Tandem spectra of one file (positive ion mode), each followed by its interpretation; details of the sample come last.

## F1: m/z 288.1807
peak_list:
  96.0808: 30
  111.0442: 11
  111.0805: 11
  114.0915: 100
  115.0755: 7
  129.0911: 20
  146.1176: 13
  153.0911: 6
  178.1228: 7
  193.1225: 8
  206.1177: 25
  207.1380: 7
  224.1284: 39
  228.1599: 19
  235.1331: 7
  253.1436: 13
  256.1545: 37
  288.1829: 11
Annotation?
Ion formula C14H26NO5+; adduct and structure open. tR 6.2 min.
Annotated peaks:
  m/z 288.1829 C14H26NO5+ precursor
  m/z 256.1545 C13H22NO4+
  m/z 253.1436 C14H21O4+
  m/z 235.1331 C14H19O3+
  m/z 228.1599 C12H22NO3+
  m/z 224.1284 C12H18NO3+
  m/z 207.1380 C13H19O2+
  m/z 206.1177 C12H16NO2+
  m/z 193.1225 C12H17O2+
  m/z 178.1228 C11H16NO+
  m/z 153.0911 C9H13O2+
  m/z 146.1176 C7H16NO2+
  m/z 129.0911 C7H13O2+
  m/z 115.0755 C6H11O2+
  m/z 114.0915 C6H12NO+
  m/z 111.0805 C7H11O+
  m/z 111.0442 C6H7O2+
  m/z 96.0808 C6H10N+

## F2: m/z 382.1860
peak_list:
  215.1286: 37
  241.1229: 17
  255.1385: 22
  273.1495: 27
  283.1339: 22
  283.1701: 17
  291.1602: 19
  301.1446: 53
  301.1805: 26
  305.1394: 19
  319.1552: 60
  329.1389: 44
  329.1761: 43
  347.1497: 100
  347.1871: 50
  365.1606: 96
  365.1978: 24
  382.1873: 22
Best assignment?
Ion C19H28NO7+, likely [M+NH4]+ of C19H24O7; structure open. tR 6.3 min.
Annotated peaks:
  m/z 382.1873 C19H28NO7+ precursor
  m/z 365.1606 C19H25O7+
  m/z 347.1497 C19H23O6+
  m/z 329.1389 C19H21O5+
  m/z 305.1394 C17H21O5+
  m/z 291.1602 C17H23O4+
  m/z 283.1339 C18H19O3+
  m/z 273.1495 C17H21O3+
  m/z 255.1385 C17H19O2+
  m/z 241.1229 C16H17O2+
  m/z 215.1286 C11H19O4+

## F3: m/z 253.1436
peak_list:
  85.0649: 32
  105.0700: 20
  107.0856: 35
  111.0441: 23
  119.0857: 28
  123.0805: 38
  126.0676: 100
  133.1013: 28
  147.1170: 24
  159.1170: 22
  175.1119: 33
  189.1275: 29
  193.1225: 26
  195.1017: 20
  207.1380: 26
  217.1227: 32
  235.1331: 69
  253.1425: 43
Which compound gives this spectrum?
Ion C14H21O4+, likely [M+H]+ of C14H20O4; structure open. tR 6.3 min.
Annotated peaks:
  m/z 253.1425 C14H21O4+ precursor
  m/z 235.1331 C14H19O3+
  m/z 217.1227 C14H17O2+
  m/z 207.1380 C13H19O2+
  m/z 195.1017 C11H15O3+
  m/z 193.1225 C12H17O2+
  m/z 189.1275 C13H17O+
  m/z 175.1119 C12H15O+
  m/z 159.1170 C12H15+
  m/z 147.1170 C11H15+
  m/z 133.1013 C10H13+
  m/z 123.0805 C8H11O+
  m/z 119.0857 C9H11+
  m/z 111.0441 C6H7O2+
  m/z 107.0856 C8H11+
  m/z 105.0700 C8H9+
  m/z 85.0649 C5H9O+
Candidates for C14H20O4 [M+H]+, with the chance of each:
  Talaperoxide d, CC1(C)CCC(=O)C2(C)OOC3CC12CCC3=O 6%
  CC1CCC2CC(=O)OC3OC4(C)CCC1C23O4 5%
  something else 89%

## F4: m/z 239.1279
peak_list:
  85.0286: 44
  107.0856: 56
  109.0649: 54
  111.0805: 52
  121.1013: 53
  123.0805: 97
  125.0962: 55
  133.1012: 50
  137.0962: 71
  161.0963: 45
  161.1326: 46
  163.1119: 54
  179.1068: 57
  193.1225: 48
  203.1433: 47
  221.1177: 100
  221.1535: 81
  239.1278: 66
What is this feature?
Ion formula C13H19O4+; adduct and structure open. tR 6.3 min.
Annotated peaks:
  m/z 239.1278 C13H19O4+ precursor
  m/z 221.1177 C13H17O3+
  m/z 193.1225 C12H17O2+
  m/z 179.1068 C11H15O2+
  m/z 163.1119 C11H15O+
  m/z 161.1326 C12H17+
  m/z 161.0963 C11H13O+
  m/z 137.0962 C9H13O+
  m/z 133.1012 C10H13+
  m/z 125.0962 C8H13O+
  m/z 123.0805 C8H11O+
  m/z 121.1013 C9H13+
  m/z 111.0805 C7H11O+
  m/z 109.0649 C7H9O+
  m/z 107.0856 C8H11+
  m/z 85.0286 C4H5O2+

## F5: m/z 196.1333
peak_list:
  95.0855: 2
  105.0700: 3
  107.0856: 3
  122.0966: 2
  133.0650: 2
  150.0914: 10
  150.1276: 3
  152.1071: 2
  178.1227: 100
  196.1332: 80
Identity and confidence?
Ion formula C11H18NO2+; adduct and structure open. tR 6.3 min.
Annotated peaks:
  m/z 196.1332 C11H18NO2+ precursor
  m/z 178.1227 C11H16NO+
  m/z 150.0914 C9H12NO+

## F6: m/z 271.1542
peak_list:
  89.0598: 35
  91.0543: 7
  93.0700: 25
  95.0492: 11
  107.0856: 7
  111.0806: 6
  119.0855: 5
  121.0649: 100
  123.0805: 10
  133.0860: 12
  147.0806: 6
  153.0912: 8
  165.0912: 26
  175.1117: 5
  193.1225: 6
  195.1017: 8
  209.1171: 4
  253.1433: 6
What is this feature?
Ion formula C14H23O5+; adduct and structure open. tR 6.3 min.
Annotated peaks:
  m/z 253.1433 C14H21O4+
  m/z 209.1171 C12H17O3+
  m/z 195.1017 C11H15O3+
  m/z 193.1225 C12H17O2+
  m/z 175.1117 C12H15O+
  m/z 165.0912 C10H13O2+
  m/z 153.0912 C9H13O2+
  m/z 147.0806 C10H11O+
  m/z 133.0860 C6H13O3+
  m/z 123.0805 C8H11O+
  m/z 121.0649 C8H9O+
  m/z 119.0855 C9H11+
  m/z 111.0806 C7H11O+
  m/z 107.0856 C8H11+
  m/z 95.0492 C6H7O+
  m/z 93.0700 C7H9+
  m/z 91.0543 C7H7+
  m/z 89.0598 C4H9O2+

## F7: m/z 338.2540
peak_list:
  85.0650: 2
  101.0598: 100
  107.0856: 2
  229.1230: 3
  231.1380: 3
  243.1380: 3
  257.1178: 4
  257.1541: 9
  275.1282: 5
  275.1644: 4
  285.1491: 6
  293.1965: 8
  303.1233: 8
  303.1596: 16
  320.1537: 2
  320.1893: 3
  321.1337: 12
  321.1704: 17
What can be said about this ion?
Ion C16H36NO6+, likely [M+NH4]+ of C16H32O6; structure open. tR 6.3 min.
Annotated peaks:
  m/z 293.1965 C14H29O6+
  m/z 101.0598 C5H9O2+

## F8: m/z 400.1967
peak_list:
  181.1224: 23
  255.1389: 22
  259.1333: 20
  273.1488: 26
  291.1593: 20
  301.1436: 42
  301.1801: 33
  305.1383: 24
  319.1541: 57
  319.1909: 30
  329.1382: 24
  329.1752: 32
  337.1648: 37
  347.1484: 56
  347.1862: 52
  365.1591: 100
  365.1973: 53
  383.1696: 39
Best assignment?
Ion C19H30NO8+, likely [M+NH4]+ of C19H26O8; structure open. tR 6.3 min.
Annotated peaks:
  m/z 383.1696 C19H27O8+
  m/z 365.1591 C19H25O7+
  m/z 347.1484 C19H23O6+
  m/z 337.1648 C18H25O6+
  m/z 329.1382 C19H21O5+
  m/z 319.1541 C18H23O5+
  m/z 305.1383 C17H21O5+
  m/z 301.1436 C18H21O4+
  m/z 291.1593 C17H23O4+
  m/z 273.1488 C17H21O3+
  m/z 259.1333 C16H19O3+
  m/z 255.1389 C17H19O2+
  m/z 181.1224 C11H17O2+

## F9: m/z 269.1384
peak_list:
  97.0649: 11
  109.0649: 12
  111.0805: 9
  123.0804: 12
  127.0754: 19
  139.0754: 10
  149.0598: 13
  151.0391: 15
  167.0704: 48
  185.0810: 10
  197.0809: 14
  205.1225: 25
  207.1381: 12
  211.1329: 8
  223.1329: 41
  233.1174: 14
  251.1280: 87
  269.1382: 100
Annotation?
Ion formula C14H21O5+; adduct and structure open. tR 6.3 min.
Annotated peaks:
  m/z 269.1382 C14H21O5+ precursor
  m/z 251.1280 C14H19O4+
  m/z 233.1174 C14H17O3+
  m/z 223.1329 C13H19O3+
  m/z 211.1329 C12H19O3+
  m/z 207.1381 C13H19O2+
  m/z 205.1225 C13H17O2+
  m/z 197.0809 C10H13O4+
  m/z 185.0810 C9H13O4+
  m/z 167.0704 C9H11O3+
  m/z 151.0391 C8H7O3+
  m/z 149.0598 C9H9O2+
  m/z 139.0754 C8H11O2+
  m/z 127.0754 C7H11O2+
  m/z 123.0804 C8H11O+
  m/z 111.0805 C7H11O+
  m/z 109.0649 C7H9O+
  m/z 97.0649 C6H9O+

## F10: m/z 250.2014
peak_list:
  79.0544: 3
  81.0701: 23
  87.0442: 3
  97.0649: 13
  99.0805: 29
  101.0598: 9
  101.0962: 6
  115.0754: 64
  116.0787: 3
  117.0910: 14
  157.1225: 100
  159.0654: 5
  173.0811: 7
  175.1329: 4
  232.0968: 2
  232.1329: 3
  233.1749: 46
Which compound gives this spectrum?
Ion C12H28NO4+, likely [M+NH4]+ of C12H24O4; structure open. tR 6.4 min.
Annotated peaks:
  m/z 233.1749 C12H25O4+
  m/z 157.1225 C9H17O2+
  m/z 117.0910 C6H13O2+
  m/z 115.0754 C6H11O2+
  m/z 101.0962 C6H13O+
  m/z 101.0598 C5H9O2+
  m/z 99.0805 C6H11O+
  m/z 97.0649 C6H9O+
  m/z 81.0701 C6H9+

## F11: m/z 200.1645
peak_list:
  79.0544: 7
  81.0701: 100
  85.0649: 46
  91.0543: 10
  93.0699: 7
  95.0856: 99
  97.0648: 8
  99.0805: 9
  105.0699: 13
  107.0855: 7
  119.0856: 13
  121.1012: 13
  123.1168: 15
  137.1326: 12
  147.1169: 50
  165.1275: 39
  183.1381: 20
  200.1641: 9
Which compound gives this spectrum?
Ion formula C11H22NO2+; adduct and structure open. tR 6.4 min.
Annotated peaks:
  m/z 200.1641 C11H22NO2+ precursor
  m/z 183.1381 C11H19O2+
  m/z 165.1275 C11H17O+
  m/z 147.1169 C11H15+
  m/z 137.1326 C10H17+
  m/z 123.1168 C9H15+
  m/z 121.1012 C9H13+
  m/z 119.0856 C9H11+
  m/z 107.0855 C8H11+
  m/z 105.0699 C8H9+
  m/z 99.0805 C6H11O+
  m/z 97.0648 C6H9O+
  m/z 95.0856 C7H11+
  m/z 93.0699 C7H9+
  m/z 91.0543 C7H7+
  m/z 85.0649 C5H9O+
  m/z 81.0701 C6H9+
  m/z 79.0544 C6H7+

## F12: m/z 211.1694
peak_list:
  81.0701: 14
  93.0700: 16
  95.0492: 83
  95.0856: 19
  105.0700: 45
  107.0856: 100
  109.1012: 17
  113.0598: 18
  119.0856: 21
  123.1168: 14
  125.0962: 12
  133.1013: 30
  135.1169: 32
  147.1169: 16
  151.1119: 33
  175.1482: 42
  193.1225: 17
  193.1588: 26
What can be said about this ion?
Ion C13H23O2+, likely [M+H]+ of C13H22O2; structure open. tR 6.4 min.
Annotated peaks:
  m/z 193.1588 C13H21O+
  m/z 175.1482 C13H19+
  m/z 151.1119 C10H15O+
  m/z 147.1169 C11H15+
  m/z 135.1169 C10H15+
  m/z 133.1013 C10H13+
  m/z 125.0962 C8H13O+
  m/z 123.1168 C9H15+
  m/z 113.0598 C6H9O2+
  m/z 109.1012 C8H13+
  m/z 107.0856 C8H11+
  m/z 105.0700 C8H9+
  m/z 95.0856 C7H11+
  m/z 95.0492 C6H7O+
  m/z 93.0700 C7H9+
  m/z 81.0701 C6H9+

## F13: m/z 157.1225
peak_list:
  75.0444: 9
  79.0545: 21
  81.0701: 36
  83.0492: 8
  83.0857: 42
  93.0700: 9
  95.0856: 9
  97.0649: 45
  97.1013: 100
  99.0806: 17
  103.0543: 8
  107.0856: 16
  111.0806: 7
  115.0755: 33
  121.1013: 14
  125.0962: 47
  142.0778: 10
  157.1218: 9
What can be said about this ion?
Ion formula C9H17O2+; adduct and structure open. Possibly an in-source product of F10. tR 6.4 min.
Annotated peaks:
  m/z 157.1218 C9H17O2+ precursor
  m/z 125.0962 C8H13O+
  m/z 121.1013 C9H13+
  m/z 115.0755 C6H11O2+
  m/z 111.0806 C7H11O+
  m/z 107.0856 C8H11+
  m/z 99.0806 C6H11O+
  m/z 97.1013 C7H13+
  m/z 97.0649 C6H9O+
  m/z 95.0856 C7H11+
  m/z 93.0700 C7H9+
  m/z 83.0857 C6H11+
  m/z 83.0492 C5H7O+
  m/z 81.0701 C6H9+
  m/z 79.0545 C6H7+
  m/z 75.0444 C3H7O2+

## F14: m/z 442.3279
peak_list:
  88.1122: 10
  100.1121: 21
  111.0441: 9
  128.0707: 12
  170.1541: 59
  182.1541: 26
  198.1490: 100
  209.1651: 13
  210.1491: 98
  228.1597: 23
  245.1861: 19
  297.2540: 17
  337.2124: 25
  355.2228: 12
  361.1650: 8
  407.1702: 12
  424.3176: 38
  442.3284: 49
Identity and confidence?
Ion C23H44N3O5+, likely [M+H]+ of C23H43N3O5; structure open. tR 6.4 min.
Annotated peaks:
  m/z 442.3284 C23H44N3O5+ precursor
  m/z 424.3176 C23H42N3O4+
  m/z 355.2228 C18H31N2O5+
  m/z 297.2540 C17H33N2O2+
  m/z 245.1861 C12H25N2O3+
  m/z 228.1597 C12H22NO3+
  m/z 210.1491 C12H20NO2+
  m/z 209.1651 C12H21N2O+
  m/z 198.1490 C11H20NO2+
  m/z 182.1541 C11H20NO+
  m/z 170.1541 C10H20NO+
  m/z 128.0707 C6H10NO2+
  m/z 111.0441 C6H7O2+
  m/z 100.1121 C6H14N+
  m/z 88.1122 C5H14N+

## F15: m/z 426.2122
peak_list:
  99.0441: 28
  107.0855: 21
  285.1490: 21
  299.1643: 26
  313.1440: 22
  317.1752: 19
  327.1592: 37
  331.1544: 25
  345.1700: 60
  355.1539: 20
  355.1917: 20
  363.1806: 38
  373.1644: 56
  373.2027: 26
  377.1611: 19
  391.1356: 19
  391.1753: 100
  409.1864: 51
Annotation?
Ion C21H32NO8+, likely [M+NH4]+ of C21H28O8; structure open. tR 6.5 min.
Annotated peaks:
  m/z 409.1864 C21H29O8+
  m/z 391.1753 C21H27O7+
  m/z 373.1644 C21H25O6+
  m/z 363.1806 C20H27O6+
  m/z 355.1539 C21H23O5+
  m/z 345.1700 C20H25O5+
  m/z 331.1544 C19H23O5+
  m/z 327.1592 C20H23O4+
  m/z 317.1752 C19H25O4+
  m/z 313.1440 C19H21O4+
  m/z 299.1643 C19H23O3+
  m/z 285.1490 C18H21O3+
  m/z 107.0855 C8H11+
  m/z 99.0441 C5H7O2+

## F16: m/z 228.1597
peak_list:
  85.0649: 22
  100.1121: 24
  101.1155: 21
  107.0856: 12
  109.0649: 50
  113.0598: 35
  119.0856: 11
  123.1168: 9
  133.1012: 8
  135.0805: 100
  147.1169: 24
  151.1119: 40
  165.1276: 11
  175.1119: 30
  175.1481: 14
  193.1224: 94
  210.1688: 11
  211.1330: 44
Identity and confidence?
Ion formula C12H22NO3+; adduct and structure open. tR 6.5 min.
Annotated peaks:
  m/z 211.1330 C12H19O3+
  m/z 193.1224 C12H17O2+
  m/z 175.1119 C12H15O+
  m/z 165.1276 C11H17O+
  m/z 151.1119 C10H15O+
  m/z 147.1169 C11H15+
  m/z 135.0805 C9H11O+
  m/z 133.1012 C10H13+
  m/z 123.1168 C9H15+
  m/z 119.0856 C9H11+
  m/z 113.0598 C6H9O2+
  m/z 109.0649 C7H9O+
  m/z 107.0856 C8H11+
  m/z 85.0649 C5H9O+

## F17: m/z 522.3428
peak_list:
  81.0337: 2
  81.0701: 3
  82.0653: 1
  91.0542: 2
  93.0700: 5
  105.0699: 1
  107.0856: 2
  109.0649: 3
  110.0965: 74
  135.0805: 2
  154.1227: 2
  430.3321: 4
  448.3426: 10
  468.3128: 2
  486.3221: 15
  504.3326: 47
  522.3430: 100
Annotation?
Ion formula C29H48NO7+; adduct and structure open. tR 6.5 min.
Annotated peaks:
  m/z 522.3430 C29H48NO7+ precursor
  m/z 504.3326 C29H46NO6+
  m/z 486.3221 C29H44NO5+
  m/z 448.3426 C27H46NO4+
  m/z 430.3321 C27H44NO3+
  m/z 110.0965 C7H12N+
  m/z 93.0700 C7H9+

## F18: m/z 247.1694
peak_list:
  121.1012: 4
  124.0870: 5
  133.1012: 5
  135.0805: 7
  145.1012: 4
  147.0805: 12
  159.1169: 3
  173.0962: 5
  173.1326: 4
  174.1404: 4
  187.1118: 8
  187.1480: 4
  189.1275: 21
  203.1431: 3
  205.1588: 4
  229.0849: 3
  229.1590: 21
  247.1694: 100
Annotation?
Ion C16H23O2+, likely [M+H]+ of C16H22O2; structure open. tR 6.6 min.
Annotated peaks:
  m/z 247.1694 C16H23O2+ precursor
  m/z 229.1590 C16H21O+
  m/z 205.1588 C14H21O+
  m/z 203.1431 C14H19O+
  m/z 189.1275 C13H17O+
  m/z 187.1480 C14H19+
  m/z 187.1118 C13H15O+
  m/z 174.1404 C13H18+•
  m/z 173.1326 C13H17+
  m/z 173.0962 C12H13O+
  m/z 159.1169 C12H15+
  m/z 147.0805 C10H11O+
  m/z 145.1012 C11H13+
  m/z 135.0805 C9H11O+
  m/z 133.1012 C10H13+
  m/z 121.1012 C9H13+
Candidates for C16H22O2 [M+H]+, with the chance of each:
  CC(=O)C=C(C)C=CC1C(C)=CC(=O)CC1(C)C 6%
  10-butyl-2-methyltricyclo[6.3.0.01,5]undec-10-ene-3,7-dione, CCCCC1=CC23C(CC(=O)C2C)CC(=O)C3C1 5%
  something else 89%

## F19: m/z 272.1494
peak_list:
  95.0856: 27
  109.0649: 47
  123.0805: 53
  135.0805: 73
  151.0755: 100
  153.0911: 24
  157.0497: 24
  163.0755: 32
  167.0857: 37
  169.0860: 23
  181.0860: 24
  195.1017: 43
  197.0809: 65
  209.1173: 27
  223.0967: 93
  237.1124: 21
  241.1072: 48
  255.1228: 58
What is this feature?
Ion C13H22NO5+, likely [M+NH4]+ of C13H18O5; structure open. tR 6.6 min.
Annotated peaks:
  m/z 255.1228 C13H19O5+
  m/z 241.1072 C12H17O5+
  m/z 237.1124 C13H17O4+
  m/z 223.0967 C12H15O4+
  m/z 209.1173 C12H17O3+
  m/z 197.0809 C10H13O4+
  m/z 195.1017 C11H15O3+
  m/z 181.0860 C10H13O3+
  m/z 169.0860 C9H13O3+
  m/z 163.0755 C10H11O2+
  m/z 157.0497 C7H9O4+
  m/z 153.0911 C9H13O2+
  m/z 151.0755 C9H11O2+
  m/z 135.0805 C9H11O+
  m/z 123.0805 C8H11O+
  m/z 109.0649 C7H9O+
  m/z 95.0856 C7H11+

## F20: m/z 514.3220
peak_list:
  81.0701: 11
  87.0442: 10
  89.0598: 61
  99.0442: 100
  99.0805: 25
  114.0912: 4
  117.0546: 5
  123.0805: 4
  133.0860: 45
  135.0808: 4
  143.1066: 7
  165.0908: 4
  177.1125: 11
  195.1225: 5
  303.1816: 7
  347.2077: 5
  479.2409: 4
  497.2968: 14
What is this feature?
Ion C23H48NO11+, likely [M+NH4]+ of C23H44O11; structure open. tR 6.6 min.
Annotated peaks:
  m/z 497.2968 C23H45O11+
  m/z 195.1225 C8H19O5+
  m/z 177.1125 C8H17O4+
  m/z 165.0908 C10H13O2+
  m/z 143.1066 C8H15O2+
  m/z 135.0808 C9H11O+
  m/z 133.0860 C6H13O3+
  m/z 123.0805 C8H11O+
  m/z 117.0546 C5H9O3+
  m/z 99.0805 C6H11O+
  m/z 99.0442 C5H7O2+
  m/z 89.0598 C4H9O2+
  m/z 87.0442 C4H7O2+
  m/z 81.0701 C6H9+

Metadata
Source given for the study: environmental samples
MS platform: Q Exactive
Study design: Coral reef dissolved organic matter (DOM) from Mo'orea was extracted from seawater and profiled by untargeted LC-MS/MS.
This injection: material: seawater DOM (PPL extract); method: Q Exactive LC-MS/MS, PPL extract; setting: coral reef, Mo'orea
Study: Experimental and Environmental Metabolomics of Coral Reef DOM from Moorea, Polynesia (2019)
